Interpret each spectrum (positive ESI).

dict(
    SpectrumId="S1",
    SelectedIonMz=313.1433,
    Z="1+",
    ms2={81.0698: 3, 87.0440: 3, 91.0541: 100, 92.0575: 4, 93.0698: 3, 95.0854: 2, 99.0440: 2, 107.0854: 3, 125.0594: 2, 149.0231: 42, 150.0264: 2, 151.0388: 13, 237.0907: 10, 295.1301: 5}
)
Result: Composition C19H21O4+; not identified further. Likely class: Benzene and substituted derivatives. (p = 1.00). It comes off at 3.7 min.
Assigned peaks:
  m/z 237.0907 C16H13O2+ (C3H8O2 lost)
  m/z 151.0388 C8H7O3+ (C11H14O lost)
  m/z 149.0231 C8H5O3+ (C11H16O lost)
  m/z 91.0541 C7H7+

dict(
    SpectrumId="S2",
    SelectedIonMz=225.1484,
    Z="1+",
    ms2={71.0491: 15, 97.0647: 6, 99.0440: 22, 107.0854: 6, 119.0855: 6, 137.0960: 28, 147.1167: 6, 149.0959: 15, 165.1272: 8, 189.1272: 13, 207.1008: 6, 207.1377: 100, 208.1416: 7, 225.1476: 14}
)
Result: Composition C13H21O3+; not identified further. (p = 1.00). It comes off at 3.4 min.
Assigned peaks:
  m/z 225.1476 C13H21O3+ (precursor)
  m/z 207.1377 C13H19O2+ (H2O lost)
  m/z 189.1272 C13H17O+ (2 H2O lost)
  m/z 165.1272 C11H17O+ (C2H4O2 lost)
  m/z 149.0959 C10H13O+ (C3H8O2 lost)
  m/z 147.1167 C11H15+ (C2H6O3 lost)
  m/z 137.0960 C9H13O+ (C4H8O2 lost)
  m/z 119.0855 C9H11+ (C4H10O3 lost)
  m/z 107.0854 C8H11+ (C5H10O3 lost)
  m/z 99.0440 C5H7O2+ (C8H14O lost)
  m/z 97.0647 C6H9O+ (C7H12O2 lost)
  m/z 71.0491 C4H7O+ (C9H14O2 lost)

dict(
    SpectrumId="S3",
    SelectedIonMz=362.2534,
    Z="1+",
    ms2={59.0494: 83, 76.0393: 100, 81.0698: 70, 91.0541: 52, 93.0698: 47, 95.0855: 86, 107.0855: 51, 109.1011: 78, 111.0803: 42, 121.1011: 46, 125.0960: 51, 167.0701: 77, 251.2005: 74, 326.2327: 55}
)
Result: Likely formula C18H35NO6 ([M+H]+, ion C18H36NO6+). (p = 0.91). It comes off at 4.0 min.
Assigned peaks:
  m/z 326.2327 C18H32NO4+ (2 H2O lost)
  m/z 251.2005 C16H27O2+ (C2H9NO4 lost)
  m/z 167.0701 C9H11O3+ (C9H25NO3 lost)
  m/z 125.0960 C8H13O+
  m/z 121.1011 C9H13+
  m/z 111.0803 C7H11O+
  m/z 109.1011 C8H13+
  m/z 107.0855 C8H11+
  m/z 95.0855 C7H11+
  m/z 93.0698 C7H9+
  m/z 91.0541 C7H7+
  m/z 81.0698 C6H9+
  m/z 76.0393 C2H6NO2+
  m/z 59.0494 C3H7O+
Chance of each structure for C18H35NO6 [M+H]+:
  O=C(O)CNC(=O)CCCCCCCC(O)C(O)CCCCCCO (in silico): 0.13
  something else: 0.87

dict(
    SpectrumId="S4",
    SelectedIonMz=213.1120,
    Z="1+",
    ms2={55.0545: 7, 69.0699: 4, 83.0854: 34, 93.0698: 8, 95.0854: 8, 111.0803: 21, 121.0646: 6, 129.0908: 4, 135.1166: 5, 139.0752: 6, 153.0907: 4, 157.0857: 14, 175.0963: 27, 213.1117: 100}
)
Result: Composition C11H17O4+; not identified further. (p = 0.99). It comes off at 3.8 min.
Assigned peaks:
  m/z 213.1117 C11H17O4+ (precursor)
  m/z 175.0963 C8H15O4+ (C3H2 lost)
  m/z 157.0857 C8H13O3+ (C3H4O lost)
  m/z 153.0907 C9H13O2+ (C2H4O2 lost)
  m/z 139.0752 C8H11O2+ (C3H6O2 lost)
  m/z 135.1166 C10H15+ (CH2O4 lost)
  m/z 129.0908 C7H13O2+ (C4H4O2 lost)
  m/z 121.0646 C8H9O+ (C3H8O3 lost)
  m/z 111.0803 C7H11O+ (C4H6O3 lost)
  m/z 95.0854 C7H11+ (C4H6O4 lost)
  m/z 93.0698 C7H9+ (C4H8O4 lost)
  m/z 83.0854 C6H11+ (C5H6O4 lost)
  m/z 69.0699 C5H9+ (C6H8O4 lost)
  m/z 55.0545 C4H7+ (C7H10O4 lost)

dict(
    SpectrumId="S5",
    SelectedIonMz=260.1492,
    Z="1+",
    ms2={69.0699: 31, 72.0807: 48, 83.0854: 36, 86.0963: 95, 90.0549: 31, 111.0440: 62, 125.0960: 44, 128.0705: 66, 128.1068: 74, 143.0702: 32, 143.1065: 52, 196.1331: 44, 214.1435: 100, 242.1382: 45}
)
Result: Likely formula C12H21NO5 ([M+H]+, ion C12H22NO5+). Likely class: Carboxylic acids and derivatives. (p = 0.99). It comes off at 3.2 min.
Assigned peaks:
  m/z 242.1382 C12H20NO4+ (H2O lost)
  m/z 214.1435 C11H20NO3+ (CH2O2 lost)
  m/z 196.1331 C11H18NO2+ (CH2O2 + H2O lost)
  m/z 143.1065 C8H15O2+ (C4H7NO3 lost)
  m/z 143.0702 C7H11O3+ (C5H11NO2 lost)
  m/z 128.1068 C7H14NO+ (C5H8O4 lost)
  m/z 128.0705 C6H10NO2+ (C6H12O3 lost)
  m/z 125.0960 C8H13O+ (C4H9NO4 lost)
  m/z 111.0440 C6H7O2+ (C6H15NO3 lost)
  m/z 90.0549 C3H8NO2+ (C9H14O3 lost)
  m/z 86.0963 C5H12N+ (C7H10O5 lost)
  m/z 83.0854 C6H11+ (C6H11NO5 lost)
  m/z 72.0807 C4H10N+ (C8H12O5 lost)
  m/z 69.0699 C5H9+ (C7H13NO5 lost)
Chance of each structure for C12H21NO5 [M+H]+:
  CC(NC(=O)CCCCCCCC(=O)O)C(=O)O (in silico): 0.05
  CCC(C)C(NC(=O)CCCCC(=O)O)C(=O)O (in silico): 0.05
  6-[(1-carboxy-3-methylbutyl)amino]-6-oxohexanoic acid, CC(C)CC(NC(=O)CCCCC(=O)O)C(=O)O (in silico): 0.03
  something else: 0.87

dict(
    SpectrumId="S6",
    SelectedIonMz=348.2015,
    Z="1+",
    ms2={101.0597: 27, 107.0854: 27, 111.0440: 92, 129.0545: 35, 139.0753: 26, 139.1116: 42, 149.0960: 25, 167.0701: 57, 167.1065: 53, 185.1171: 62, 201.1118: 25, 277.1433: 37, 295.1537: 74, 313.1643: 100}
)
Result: Likely formula C16H26O7 ([M+NH4]+, ion C16H30NO7+). (p = 0.99). It comes off at 4.2 min.
Assigned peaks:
  m/z 313.1643 C16H25O6+ (H2O + NH3 lost)
  m/z 295.1537 C16H23O5+ (2 H2O + NH3 lost)
  m/z 277.1433 C16H21O4+ (H9NO3 lost)
  m/z 201.1118 C10H17O4+ (C6H13NO3 lost)
  m/z 185.1171 C10H17O3+ (C6H13NO4 lost)
  m/z 167.1065 C10H15O2+ (C6H15NO5 lost)
  m/z 167.0701 C9H11O3+ (C7H19NO4 lost)
  m/z 149.0960 C10H13O+ (C6H17NO6 lost)
  m/z 139.1116 C9H15O+
  m/z 139.0753 C8H11O2+
  m/z 129.0545 C6H9O3+
  m/z 111.0440 C6H7O2+
  m/z 107.0854 C8H11+
  m/z 101.0597 C5H9O2+

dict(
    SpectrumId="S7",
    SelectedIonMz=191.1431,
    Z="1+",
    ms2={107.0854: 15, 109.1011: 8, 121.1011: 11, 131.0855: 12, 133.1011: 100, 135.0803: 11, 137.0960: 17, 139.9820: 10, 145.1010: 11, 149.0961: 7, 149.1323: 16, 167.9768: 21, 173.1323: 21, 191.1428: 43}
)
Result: Composition C13H19O+; not identified further. May be an in-source fragment. (p = 1.00). It comes off at 3.2 min.
Assigned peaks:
  m/z 191.1428 C13H19O+ (precursor)
  m/z 173.1323 C13H17+ (H2O lost)
  m/z 149.1323 C11H17+ (C2H2O lost)
  m/z 149.0961 C10H13O+ (C3H6 lost)
  m/z 145.1010 C11H13+ (C2H6O lost)
  m/z 137.0960 C9H13O+ (C4H6 lost)
  m/z 135.0803 C9H11O+ (C4H8 lost)
  m/z 133.1011 C10H13+ (C3H6O lost)
  m/z 131.0855 C10H11+ (C3H8O lost)
  m/z 121.1011 C9H13+ (C4H6O lost)
  m/z 109.1011 C8H13+ (C5H6O lost)
  m/z 107.0854 C8H11+ (C5H8O lost)

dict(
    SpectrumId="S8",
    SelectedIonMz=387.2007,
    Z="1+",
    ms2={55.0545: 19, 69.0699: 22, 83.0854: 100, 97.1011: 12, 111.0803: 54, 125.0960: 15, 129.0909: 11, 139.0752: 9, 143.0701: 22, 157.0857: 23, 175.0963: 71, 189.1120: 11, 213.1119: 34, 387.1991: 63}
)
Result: Tentative composition C19H31O8+. (p = 0.88). It comes off at 4.3 min.
Assigned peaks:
  m/z 387.1991 C19H31O8+ (precursor)
  m/z 213.1119 C11H17O4+ (C8H14O4 lost)
  m/z 189.1120 C9H17O4+ (C10H14O4 lost)
  m/z 175.0963 C8H15O4+
  m/z 157.0857 C8H13O3+
  m/z 143.0701 C7H11O3+
  m/z 139.0752 C8H11O2+
  m/z 129.0909 C7H13O2+
  m/z 125.0960 C8H13O+
  m/z 111.0803 C7H11O+
  m/z 97.1011 C7H13+
  m/z 83.0854 C6H11+
  m/z 69.0699 C5H9+
  m/z 55.0545 C4H7+

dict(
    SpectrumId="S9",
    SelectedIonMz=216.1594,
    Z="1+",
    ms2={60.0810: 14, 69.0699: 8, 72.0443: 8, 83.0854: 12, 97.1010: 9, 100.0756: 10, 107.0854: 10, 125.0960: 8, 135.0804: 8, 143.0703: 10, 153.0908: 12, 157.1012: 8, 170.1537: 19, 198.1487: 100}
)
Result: Likely formula C11H21NO3 ([M+H]+, ion C11H22NO3+). (p = 0.81). It comes off at 3.6 min.
Assigned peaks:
  m/z 198.1487 C11H20NO2+ (H2O lost)
  m/z 170.1537 C10H20NO+ (CH2O2 lost)
  m/z 153.0908 C9H13O2+ (C2H9NO lost)
  m/z 143.0703 C7H11O3+ (C4H11N lost)
  m/z 135.0804 C9H11O+ (C2H11NO2 lost)
  m/z 125.0960 C8H13O+ (C3H9NO2 lost)
  m/z 107.0854 C8H11+ (C3H11NO3 lost)
  m/z 100.0756 C5H10NO+ (C6H12O2 lost)
  m/z 97.1010 C7H13+ (C4H9NO3 lost)
  m/z 83.0854 C6H11+ (C5H11NO3 lost)
  m/z 72.0443 C3H6NO+ (C8H16O2 lost)
  m/z 69.0699 C5H9+ (C6H13NO3 lost)
  m/z 60.0810 C3H10N+ (C8H12O3 lost)
Chance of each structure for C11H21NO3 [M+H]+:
  CN(C)C(=O)CCCCCCCC(=O)O (in silico): 0.19
  Ala-C8:0, CCCCCCCC(=O)NC(C)C(=O)O: 0.03
  something else: 0.78

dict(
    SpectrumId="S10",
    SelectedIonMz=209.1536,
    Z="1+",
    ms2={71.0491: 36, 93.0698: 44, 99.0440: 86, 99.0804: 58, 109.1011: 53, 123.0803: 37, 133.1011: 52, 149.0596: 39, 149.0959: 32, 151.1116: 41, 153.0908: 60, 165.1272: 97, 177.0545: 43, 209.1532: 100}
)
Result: Composition C13H21O2+; not identified further. (p = 1.00). It comes off at 3.9 min.
Assigned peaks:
  m/z 209.1532 C13H21O2+ (precursor)
  m/z 165.1272 C11H17O+ (C2H4O lost)
  m/z 153.0908 C9H13O2+ (C4H8 lost)
  m/z 151.1116 C10H15O+ (C3H6O lost)
  m/z 149.0959 C10H13O+ (C3H8O lost)
  m/z 133.1011 C10H13+ (C3H8O2 lost)
  m/z 123.0803 C8H11O+ (C5H10O lost)
  m/z 109.1011 C8H13+ (C5H8O2 lost)
  m/z 99.0804 C6H11O+ (C7H10O lost)
  m/z 99.0440 C5H7O2+ (C8H14 lost)
  m/z 93.0698 C7H9+ (C6H12O2 lost)
  m/z 71.0491 C4H7O+ (C9H14O lost)

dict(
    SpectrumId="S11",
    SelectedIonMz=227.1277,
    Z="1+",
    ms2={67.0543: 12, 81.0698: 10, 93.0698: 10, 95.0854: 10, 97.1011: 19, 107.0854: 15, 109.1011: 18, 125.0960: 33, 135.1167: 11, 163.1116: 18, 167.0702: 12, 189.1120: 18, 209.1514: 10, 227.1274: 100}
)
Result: Composition C12H19O4+; not identified further. May be an in-source fragment. (p = 0.99). It comes off at 4.2 min.
Assigned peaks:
  m/z 227.1274 C12H19O4+ (precursor)
  m/z 189.1120 C9H17O4+ (C3H2 lost)
  m/z 167.0702 C9H11O3+ (C3H8O lost)
  m/z 163.1116 C11H15O+ (CH2O2 + H2O lost)
  m/z 135.1167 C10H15+ (C2H4O4 lost)
  m/z 125.0960 C8H13O+ (C4H6O3 lost)
  m/z 109.1011 C8H13+ (C4H6O4 lost)
  m/z 107.0854 C8H11+ (C4H8O4 lost)
  m/z 97.1011 C7H13+ (C5H6O4 lost)
  m/z 95.0854 C7H11+ (C5H8O4 lost)
  m/z 93.0698 C7H9+ (C5H10O4 lost)
  m/z 81.0698 C6H9+ (C6H10O4 lost)
  m/z 67.0543 C5H7+ (C7H12O4 lost)

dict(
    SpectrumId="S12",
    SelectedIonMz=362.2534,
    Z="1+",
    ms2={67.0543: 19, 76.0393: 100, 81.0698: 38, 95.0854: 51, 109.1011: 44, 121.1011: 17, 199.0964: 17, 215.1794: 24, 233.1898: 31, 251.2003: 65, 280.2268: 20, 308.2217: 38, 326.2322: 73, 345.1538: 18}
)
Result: Likely formula C18H35NO6 ([M+H]+, ion C18H36NO6+). Likely class: Carboxylic acids and derivatives. (p = 0.97). It comes off at 3.6 min.
Assigned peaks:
  m/z 326.2322 C18H32NO4+ (2 H2O lost)
  m/z 308.2217 C18H30NO3+ (3 H2O lost)
  m/z 280.2268 C17H30NO2+ (CH6O4 lost)
  m/z 251.2003 C16H27O2+ (C2H9NO4 lost)
  m/z 233.1898 C16H25O+ (C2H11NO5 lost)
  m/z 215.1794 C16H23+ (C2H13NO6 lost)
  m/z 199.0964 C10H15O4+ (C8H21NO2 lost)
  m/z 121.1011 C9H13+
  m/z 109.1011 C8H13+
  m/z 95.0854 C7H11+
  m/z 81.0698 C6H9+
  m/z 76.0393 C2H6NO2+
  m/z 67.0543 C5H7+
Chance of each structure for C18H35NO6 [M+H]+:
  O=C(O)CNC(=O)CCCCCCCC(O)C(O)CCCCCCO (in silico): 0.16
  something else: 0.84

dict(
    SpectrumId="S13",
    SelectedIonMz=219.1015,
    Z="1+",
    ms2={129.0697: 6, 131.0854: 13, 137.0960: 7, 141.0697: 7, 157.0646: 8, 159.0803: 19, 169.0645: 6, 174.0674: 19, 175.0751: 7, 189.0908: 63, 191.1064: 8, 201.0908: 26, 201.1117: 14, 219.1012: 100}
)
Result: Composition C13H15O3+; not identified further. (p = 1.00). It comes off at 3.2 min.
Assigned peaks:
  m/z 219.1012 C13H15O3+ (precursor)
  m/z 201.0908 C13H13O2+ (H2O lost)
  m/z 191.1064 C12H15O2+ (CO lost)
  m/z 189.0908 C12H13O2+ (CH2O lost)
  m/z 175.0751 C11H11O2+ (C2H4O lost)
  m/z 174.0674 C11H10O2+•
  m/z 169.0645 C12H9O+ (CH6O2 lost)
  m/z 159.0803 C11H11O+ (C2H4O2 lost)
  m/z 157.0646 C11H9O+ (C2H6O2 lost)
  m/z 141.0697 C11H9+ (C2H6O3 lost)
  m/z 137.0960 C9H13O+ (C4H2O2 lost)
  m/z 131.0854 C10H11+ (C3H4O3 lost)
  m/z 129.0697 C10H9+ (C3H6O3 lost)

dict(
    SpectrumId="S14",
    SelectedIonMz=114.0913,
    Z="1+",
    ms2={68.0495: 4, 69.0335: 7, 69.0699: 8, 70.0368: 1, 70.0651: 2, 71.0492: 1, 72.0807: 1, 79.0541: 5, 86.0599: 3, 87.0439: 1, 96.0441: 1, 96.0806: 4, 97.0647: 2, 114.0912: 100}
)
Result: Composition C6H12NO+; not identified further. May be an in-source fragment. (p = 1.00). It comes off at 3.5 min.
Assigned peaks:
  m/z 114.0912 C6H12NO+ (precursor)
  m/z 97.0647 C6H9O+ (NH3 lost)
  m/z 96.0806 C6H10N+ (H2O lost)
  m/z 86.0599 C4H8NO+ (C2H4 lost)
  m/z 79.0541 C6H7+ (H2O + NH3 lost)
  m/z 72.0807 C4H10N+ (C2H2O lost)
  m/z 71.0492 C4H7O+ (C2H5N lost)
  m/z 70.0651 C4H8N+ (C2H4O lost)
  m/z 69.0699 C5H9+ (CH3NO lost)
  m/z 69.0335 C4H5O+ (C2H7N lost)
  m/z 68.0495 C4H6N+ (C2H6O lost)

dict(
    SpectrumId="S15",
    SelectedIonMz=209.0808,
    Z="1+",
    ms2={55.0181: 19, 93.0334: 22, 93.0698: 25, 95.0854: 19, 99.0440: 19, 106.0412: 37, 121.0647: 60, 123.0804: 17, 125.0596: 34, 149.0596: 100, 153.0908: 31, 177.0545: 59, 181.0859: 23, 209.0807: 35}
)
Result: Composition C11H13O4+; not identified further. (p = 1.00). It comes off at 4.2 min.
Assigned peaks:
  m/z 209.0807 C11H13O4+ (precursor)
  m/z 181.0859 C10H13O3+ (CO lost)
  m/z 177.0545 C10H9O3+ (CH4O lost)
  m/z 153.0908 C9H13O2+ (C2O2 lost)
  m/z 149.0596 C9H9O2+ (C2H4O2 lost)
  m/z 125.0596 C7H9O2+ (C4H4O2 lost)
  m/z 123.0804 C8H11O+ (C3H2O3 lost)
  m/z 121.0647 C8H9O+ (C3H4O3 lost)
  m/z 106.0412 C7H6O+•
  m/z 99.0440 C5H7O2+ (C6H6O2 lost)
  m/z 95.0854 C7H11+ (C4H2O4 lost)
  m/z 93.0698 C7H9+ (C4H4O4 lost)
  m/z 93.0334 C6H5O+ (C5H8O3 lost)
  m/z 55.0181 C3H3O+ (C8H10O3 lost)

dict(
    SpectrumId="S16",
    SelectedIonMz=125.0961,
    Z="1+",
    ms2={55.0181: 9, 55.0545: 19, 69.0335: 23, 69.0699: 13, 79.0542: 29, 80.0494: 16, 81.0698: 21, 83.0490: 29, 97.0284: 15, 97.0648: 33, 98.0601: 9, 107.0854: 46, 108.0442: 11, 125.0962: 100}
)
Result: Composition C8H13O+; not identified further. May be an in-source fragment. (p = 1.00). It comes off at 3.2 min.
Assigned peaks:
  m/z 125.0962 C8H13O+ (precursor)
  m/z 107.0854 C8H11+ (H2O lost)
  m/z 97.0648 C6H9O+ (C2H4 lost)
  m/z 83.0490 C5H7O+ (C3H6 lost)
  m/z 81.0698 C6H9+ (C2H4O lost)
  m/z 79.0542 C6H7+ (C2H6O lost)
  m/z 69.0699 C5H9+ (C3H4O lost)
  m/z 69.0335 C4H5O+ (C4H8 lost)
  m/z 55.0545 C4H7+ (C4H6O lost)
  m/z 55.0181 C3H3O+ (C5H10 lost)

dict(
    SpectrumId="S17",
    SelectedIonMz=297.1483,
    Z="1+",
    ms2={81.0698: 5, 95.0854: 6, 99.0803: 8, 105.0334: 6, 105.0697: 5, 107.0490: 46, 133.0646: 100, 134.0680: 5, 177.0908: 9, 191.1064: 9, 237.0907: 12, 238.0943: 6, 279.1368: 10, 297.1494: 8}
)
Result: Composition C19H21O3+; not identified further. (p = 1.00). It comes off at 3.6 min.
Assigned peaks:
  m/z 297.1494 C19H21O3+ (precursor)
  m/z 279.1368 C19H19O2+ (H2O lost)
  m/z 237.0907 C16H13O2+ (C3H8O lost)
  m/z 191.1064 C12H15O2+ (C7H6O lost)
  m/z 177.0908 C11H13O2+ (C8H8O lost)
  m/z 133.0646 C9H9O+ (C10H12O2 lost)
  m/z 107.0490 C7H7O+ (C12H14O2 lost)
  m/z 105.0697 C8H9+ (C11H12O3 lost)
  m/z 105.0334 C7H5O+ (C12H16O2 lost)
  m/z 99.0803 C6H11O+ (C13H10O2 lost)
  m/z 95.0854 C7H11+
  m/z 81.0698 C6H9+

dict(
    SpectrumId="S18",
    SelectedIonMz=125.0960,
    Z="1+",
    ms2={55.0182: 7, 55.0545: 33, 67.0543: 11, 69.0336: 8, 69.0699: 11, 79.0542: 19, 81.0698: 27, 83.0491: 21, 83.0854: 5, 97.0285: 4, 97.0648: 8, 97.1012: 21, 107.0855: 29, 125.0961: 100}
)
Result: Composition C8H13O+; not identified further. May be an in-source fragment. (p = 1.00). It comes off at 4.2 min.
Assigned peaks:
  m/z 125.0961 C8H13O+ (precursor)
  m/z 107.0855 C8H11+ (H2O lost)
  m/z 97.1012 C7H13+ (CO lost)
  m/z 97.0648 C6H9O+ (C2H4 lost)
  m/z 83.0854 C6H11+ (C2H2O lost)
  m/z 83.0491 C5H7O+ (C3H6 lost)
  m/z 81.0698 C6H9+ (C2H4O lost)
  m/z 79.0542 C6H7+ (C2H6O lost)
  m/z 69.0699 C5H9+ (C3H4O lost)
  m/z 69.0336 C4H5O+ (C4H8 lost)
  m/z 67.0543 C5H7+ (C3H6O lost)
  m/z 55.0545 C4H7+ (C4H6O lost)
  m/z 55.0182 C3H3O+ (C5H10 lost)

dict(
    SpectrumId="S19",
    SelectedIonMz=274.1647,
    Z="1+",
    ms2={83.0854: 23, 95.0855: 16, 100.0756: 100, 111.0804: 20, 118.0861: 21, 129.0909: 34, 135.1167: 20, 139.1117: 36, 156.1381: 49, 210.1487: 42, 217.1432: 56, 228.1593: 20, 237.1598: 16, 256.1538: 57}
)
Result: Likely formula C13H23NO5 ([M+H]+, ion C13H24NO5+). Likely class: Carboxylic acids and derivatives. (p = 0.96). It comes off at 3.8 min.
Assigned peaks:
  m/z 256.1538 C13H22NO4+ (H2O lost)
  m/z 228.1593 C12H22NO3+ (CH2O2 lost)
  m/z 217.1432 C11H21O4+ (C2H3NO lost)
  m/z 210.1487 C12H20NO2+ (CH2O2 + H2O lost)
  m/z 156.1381 C9H18NO+ (C4H6O4 lost)
  m/z 139.1117 C9H15O+ (C4H9NO4 lost)
  m/z 135.1167 C10H15+ (C3H9NO5 lost)
  m/z 129.0909 C7H13O2+ (C6H11NO3 lost)
  m/z 118.0861 C5H12NO2+ (C8H12O3 lost)
  m/z 111.0804 C7H11O+ (C6H13NO4 lost)
  m/z 100.0756 C5H10NO+ (C8H14O4 lost)
  m/z 95.0855 C7H11+ (C6H13NO5 lost)
  m/z 83.0854 C6H11+ (C7H13NO5 lost)
Chance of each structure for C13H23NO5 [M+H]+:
  O=C(O)CCCCCCCCCC(=O)NCC(=O)O (in silico): 0.19
  something else: 0.81

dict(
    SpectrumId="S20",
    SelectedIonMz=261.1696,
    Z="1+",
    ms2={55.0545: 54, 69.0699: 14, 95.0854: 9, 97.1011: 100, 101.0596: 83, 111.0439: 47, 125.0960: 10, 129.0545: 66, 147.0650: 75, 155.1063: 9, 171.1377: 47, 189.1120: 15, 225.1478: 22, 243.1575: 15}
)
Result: Likely formula C13H24O5 ([M+H]+, ion C13H25O5+). (p = 0.99). It comes off at 4.1 min.
Assigned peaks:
  m/z 225.1478 C13H21O3+ (2 H2O lost)
  m/z 189.1120 C9H17O4+ (C4H8O lost)
  m/z 171.1377 C10H19O2+ (C3H6O3 lost)
  m/z 155.1063 C9H15O2+ (C4H10O3 lost)
  m/z 147.0650 C6H11O4+ (C7H14O lost)
  m/z 129.0545 C6H9O3+ (C7H16O2 lost)
  m/z 125.0960 C8H13O+ (C5H12O4 lost)
  m/z 111.0439 C6H7O2+ (C7H18O3 lost)
  m/z 101.0596 C5H9O2+ (C8H16O3 lost)
  m/z 97.1011 C7H13+ (C6H12O5 lost)
  m/z 95.0854 C7H11+ (C6H14O5 lost)
  m/z 69.0699 C5H9+ (C8H16O5 lost)
  m/z 55.0545 C4H7+
Chance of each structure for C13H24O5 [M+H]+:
  6-(7-hydroxyheptoxy)-6-oxohexanoic acid, O=C(O)CCCCC(=O)OCCCCCCCO: 0.44
  6-(3-hydroxyheptoxy)-6-oxohexanoic acid, CCCCC(O)CCOC(=O)CCCCC(=O)O: 0.05
  6-(4-hydroxyheptoxy)-6-oxohexanoic acid, CCCC(O)CCCOC(=O)CCCCC(=O)O: 0.04
  6-(5-hydroxyheptoxy)-6-oxohexanoic acid, CCC(O)CCCCOC(=O)CCCCC(=O)O: 0.04
  6-(2-hydroxyheptoxy)-6-oxohexanoic acid, CCCCCC(O)COC(=O)CCCCC(=O)O: 0.03
  something else: 0.40

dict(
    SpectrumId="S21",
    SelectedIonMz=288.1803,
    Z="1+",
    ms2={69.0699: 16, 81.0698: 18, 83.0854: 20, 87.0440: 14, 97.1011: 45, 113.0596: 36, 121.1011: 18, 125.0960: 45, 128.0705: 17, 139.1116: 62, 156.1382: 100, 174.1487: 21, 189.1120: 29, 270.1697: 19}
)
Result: Composition C14H26NO5+; not identified further. (p = 0.99). It comes off at 4.0 min.
Assigned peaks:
  m/z 270.1697 C14H24NO4+ (H2O lost)
  m/z 189.1120 C9H17O4+ (C5H9NO lost)
  m/z 174.1487 C9H20NO2+ (C5H6O3 lost)
  m/z 156.1382 C9H18NO+ (C5H8O4 lost)
  m/z 139.1116 C9H15O+ (C5H11NO4 lost)
  m/z 128.0705 C6H10NO2+ (C8H16O3 lost)
  m/z 125.0960 C8H13O+ (C6H13NO4 lost)
  m/z 121.1011 C9H13+ (C5H13NO5 lost)
  m/z 113.0596 C6H9O2+ (C8H17NO3 lost)
  m/z 97.1011 C7H13+ (C7H13NO5 lost)
  m/z 87.0440 C4H7O2+
  m/z 83.0854 C6H11+
  m/z 81.0698 C6H9+
  m/z 69.0699 C5H9+

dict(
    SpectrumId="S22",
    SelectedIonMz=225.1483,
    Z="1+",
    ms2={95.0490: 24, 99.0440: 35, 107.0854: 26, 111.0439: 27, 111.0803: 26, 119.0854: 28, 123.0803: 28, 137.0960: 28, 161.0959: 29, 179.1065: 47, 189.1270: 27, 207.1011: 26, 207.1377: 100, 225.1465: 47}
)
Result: Likely formula C13H20O3 ([M+H]+, ion C13H21O3+). (p = 0.88). It comes off at 3.6 min.
Assigned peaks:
  m/z 225.1465 C13H21O3+ (precursor)
  m/z 207.1377 C13H19O2+ (H2O lost)
  m/z 189.1270 C13H17O+ (2 H2O lost)
  m/z 179.1065 C11H15O2+ (C2H6O lost)
  m/z 161.0959 C11H13O+ (C2H8O2 lost)
  m/z 137.0960 C9H13O+ (C4H8O2 lost)
  m/z 123.0803 C8H11O+ (C5H10O2 lost)
  m/z 119.0854 C9H11+ (C4H10O3 lost)
  m/z 111.0803 C7H11O+ (C6H10O2 lost)
  m/z 111.0439 C6H7O2+ (C7H14O lost)
  m/z 107.0854 C8H11+ (C5H10O3 lost)
  m/z 99.0440 C5H7O2+ (C8H14O lost)
  m/z 95.0490 C6H7O+ (C7H14O2 lost)

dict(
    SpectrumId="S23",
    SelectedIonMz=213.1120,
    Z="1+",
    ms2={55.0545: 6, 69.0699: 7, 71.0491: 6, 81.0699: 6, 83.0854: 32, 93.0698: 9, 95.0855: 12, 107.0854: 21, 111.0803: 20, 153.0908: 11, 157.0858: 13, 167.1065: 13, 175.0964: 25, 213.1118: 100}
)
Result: Composition C11H17O4+; not identified further. (p = 0.99). It comes off at 4.3 min.
Assigned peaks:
  m/z 213.1118 C11H17O4+ (precursor)
  m/z 175.0964 C8H15O4+ (C3H2 lost)
  m/z 167.1065 C10H15O2+ (CH2O2 lost)
  m/z 157.0858 C8H13O3+ (C3H4O lost)
  m/z 153.0908 C9H13O2+ (C2H4O2 lost)
  m/z 111.0803 C7H11O+ (C4H6O3 lost)
  m/z 107.0854 C8H11+ (C3H6O4 lost)
  m/z 95.0855 C7H11+ (C4H6O4 lost)
  m/z 93.0698 C7H9+ (C4H8O4 lost)
  m/z 83.0854 C6H11+ (C5H6O4 lost)
  m/z 81.0699 C6H9+ (C5H8O4 lost)
  m/z 71.0491 C4H7O+ (C7H10O3 lost)
  m/z 69.0699 C5H9+ (C6H8O4 lost)
  m/z 55.0545 C4H7+ (C7H10O4 lost)

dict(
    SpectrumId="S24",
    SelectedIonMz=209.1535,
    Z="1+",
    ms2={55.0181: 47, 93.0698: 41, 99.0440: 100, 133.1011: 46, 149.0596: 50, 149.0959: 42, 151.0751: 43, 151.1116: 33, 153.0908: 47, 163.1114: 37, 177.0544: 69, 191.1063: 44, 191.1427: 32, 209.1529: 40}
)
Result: Composition C13H21O2+; not identified further. (p = 1.00). It comes off at 3.6 min.
Assigned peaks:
  m/z 209.1529 C13H21O2+ (precursor)
  m/z 191.1427 C13H19O+ (H2O lost)
  m/z 163.1114 C11H15O+ (C2H6O lost)
  m/z 153.0908 C9H13O2+ (C4H8 lost)
  m/z 151.1116 C10H15O+ (C3H6O lost)
  m/z 151.0751 C9H11O2+ (C4H10 lost)
  m/z 149.0959 C10H13O+ (C3H8O lost)
  m/z 133.1011 C10H13+ (C3H8O2 lost)
  m/z 99.0440 C5H7O2+ (C8H14 lost)
  m/z 93.0698 C7H9+ (C6H12O2 lost)
  m/z 55.0181 C3H3O+ (C10H18O lost)

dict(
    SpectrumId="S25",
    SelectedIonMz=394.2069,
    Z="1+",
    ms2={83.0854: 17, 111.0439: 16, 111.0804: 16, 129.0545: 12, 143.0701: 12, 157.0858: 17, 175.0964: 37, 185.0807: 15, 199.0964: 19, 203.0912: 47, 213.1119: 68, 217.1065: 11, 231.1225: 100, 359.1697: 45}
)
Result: Likely formula C17H28O9 ([M+NH4]+, ion C17H32NO9+). (p = 0.95). It comes off at 3.8 min.
Assigned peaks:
  m/z 359.1697 C17H27O8+ (H2O + NH3 lost)
  m/z 231.1225 C11H19O5+ (C6H13NO4 lost)
  m/z 217.1065 C10H17O5+ (C7H15NO4 lost)
  m/z 213.1119 C11H17O4+ (C6H15NO5 lost)
  m/z 203.0912 C9H15O5+ (C8H17NO4 lost)
  m/z 199.0964 C10H15O4+ (C7H17NO5 lost)
  m/z 185.0807 C9H13O4+
  m/z 175.0964 C8H15O4+
  m/z 157.0858 C8H13O3+
  m/z 143.0701 C7H11O3+
  m/z 129.0545 C6H9O3+
  m/z 111.0804 C7H11O+
  m/z 111.0439 C6H7O2+
  m/z 83.0854 C6H11+

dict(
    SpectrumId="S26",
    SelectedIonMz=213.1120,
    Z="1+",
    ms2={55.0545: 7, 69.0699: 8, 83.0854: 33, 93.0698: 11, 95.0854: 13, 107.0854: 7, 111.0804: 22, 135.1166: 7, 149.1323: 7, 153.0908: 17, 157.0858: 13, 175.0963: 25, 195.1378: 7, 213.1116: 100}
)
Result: Composition C11H17O4+; not identified further. (p = 0.99). It comes off at 4.1 min.
Assigned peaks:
  m/z 213.1116 C11H17O4+ (precursor)
  m/z 175.0963 C8H15O4+ (C3H2 lost)
  m/z 157.0858 C8H13O3+ (C3H4O lost)
  m/z 153.0908 C9H13O2+ (C2H4O2 lost)
  m/z 135.1166 C10H15+ (CH2O4 lost)
  m/z 111.0804 C7H11O+ (C4H6O3 lost)
  m/z 107.0854 C8H11+ (C3H6O4 lost)
  m/z 95.0854 C7H11+ (C4H6O4 lost)
  m/z 93.0698 C7H9+ (C4H8O4 lost)
  m/z 83.0854 C6H11+ (C5H6O4 lost)
  m/z 69.0699 C5H9+ (C6H8O4 lost)
  m/z 55.0545 C4H7+ (C7H10O4 lost)

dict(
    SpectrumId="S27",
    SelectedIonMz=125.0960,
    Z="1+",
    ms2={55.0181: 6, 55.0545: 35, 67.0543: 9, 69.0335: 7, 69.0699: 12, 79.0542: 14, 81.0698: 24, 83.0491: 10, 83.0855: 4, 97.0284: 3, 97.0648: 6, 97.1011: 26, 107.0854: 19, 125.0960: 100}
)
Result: Composition C8H13O+; not identified further. (p = 1.00). It comes off at 3.4 min.
Assigned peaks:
  m/z 125.0960 C8H13O+ (precursor)
  m/z 107.0854 C8H11+ (H2O lost)
  m/z 97.1011 C7H13+ (CO lost)
  m/z 97.0648 C6H9O+ (C2H4 lost)
  m/z 83.0855 C6H11+ (C2H2O lost)
  m/z 83.0491 C5H7O+ (C3H6 lost)
  m/z 81.0698 C6H9+ (C2H4O lost)
  m/z 79.0542 C6H7+ (C2H6O lost)
  m/z 69.0699 C5H9+ (C3H4O lost)
  m/z 69.0335 C4H5O+ (C4H8 lost)
  m/z 67.0543 C5H7+ (C3H6O lost)
  m/z 55.0545 C4H7+ (C4H6O lost)
  m/z 55.0181 C3H3O+ (C5H10 lost)

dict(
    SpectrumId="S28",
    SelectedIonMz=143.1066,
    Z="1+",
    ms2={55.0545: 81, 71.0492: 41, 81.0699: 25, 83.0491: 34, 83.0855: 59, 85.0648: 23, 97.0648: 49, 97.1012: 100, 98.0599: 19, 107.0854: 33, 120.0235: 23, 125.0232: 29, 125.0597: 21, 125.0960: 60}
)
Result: Composition C8H15O2+; not identified further. (p = 1.00). It comes off at 4.2 min.
Assigned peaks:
  m/z 125.0960 C8H13O+ (H2O lost)
  m/z 107.0854 C8H11+ (2 H2O lost)
  m/z 97.1012 C7H13+ (CH2O2 lost)
  m/z 97.0648 C6H9O+ (C2H6O lost)
  m/z 85.0648 C5H9O+ (C3H6O lost)
  m/z 83.0855 C6H11+ (C2H4O2 lost)
  m/z 83.0491 C5H7O+ (C3H8O lost)
  m/z 81.0699 C6H9+ (C2H6O2 lost)
  m/z 71.0492 C4H7O+ (C4H8O lost)
  m/z 55.0545 C4H7+ (C4H8O2 lost)

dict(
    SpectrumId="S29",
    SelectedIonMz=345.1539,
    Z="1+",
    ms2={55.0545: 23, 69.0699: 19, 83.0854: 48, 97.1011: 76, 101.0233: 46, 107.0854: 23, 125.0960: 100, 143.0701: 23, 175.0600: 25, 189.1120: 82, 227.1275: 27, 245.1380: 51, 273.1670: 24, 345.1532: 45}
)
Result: Composition C16H25O8+; not identified further. Likely class: Carboxylic acids and derivatives. (p = 0.99). It comes off at 3.8 min.
Assigned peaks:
  m/z 345.1532 C16H25O8+ (precursor)
  m/z 245.1380 C12H21O5+ (C4H4O3 lost)
  m/z 227.1275 C12H19O4+ (C4H6O4 lost)
  m/z 189.1120 C9H17O4+ (C7H8O4 lost)
  m/z 175.0600 C7H11O5+ (C9H14O3 lost)
  m/z 143.0701 C7H11O3+
  m/z 125.0960 C8H13O+
  m/z 107.0854 C8H11+
  m/z 101.0233 C4H5O3+
  m/z 97.1011 C7H13+
  m/z 83.0854 C6H11+
  m/z 69.0699 C5H9+
  m/z 55.0545 C4H7+

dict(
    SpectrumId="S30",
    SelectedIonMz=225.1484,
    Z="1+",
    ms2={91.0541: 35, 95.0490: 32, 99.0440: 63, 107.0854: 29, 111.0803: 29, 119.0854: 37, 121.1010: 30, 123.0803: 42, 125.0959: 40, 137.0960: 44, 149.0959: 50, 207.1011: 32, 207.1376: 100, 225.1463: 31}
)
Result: Likely formula C13H20O3 ([M+H]+, ion C13H21O3+). (p = 0.89). It comes off at 3.1 min.
Assigned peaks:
  m/z 225.1463 C13H21O3+ (precursor)
  m/z 207.1376 C13H19O2+ (H2O lost)
  m/z 149.0959 C10H13O+ (C3H8O2 lost)
  m/z 137.0960 C9H13O+ (C4H8O2 lost)
  m/z 125.0959 C8H13O+ (C5H8O2 lost)
  m/z 123.0803 C8H11O+ (C5H10O2 lost)
  m/z 121.1010 C9H13+ (C4H8O3 lost)
  m/z 119.0854 C9H11+ (C4H10O3 lost)
  m/z 111.0803 C7H11O+ (C6H10O2 lost)
  m/z 107.0854 C8H11+ (C5H10O3 lost)
  m/z 99.0440 C5H7O2+ (C8H14O lost)
  m/z 95.0490 C6H7O+ (C7H14O2 lost)
  m/z 91.0541 C7H7+ (C6H14O3 lost)

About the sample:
Source given for the study: built environment
Acquired on: Q Exactive
Surface location: stair_handrail
Material: metal surface swab
Setting: office building
Method: C18 positive ESI Q Exactive Plus
Extract: 50% ethanol
Title: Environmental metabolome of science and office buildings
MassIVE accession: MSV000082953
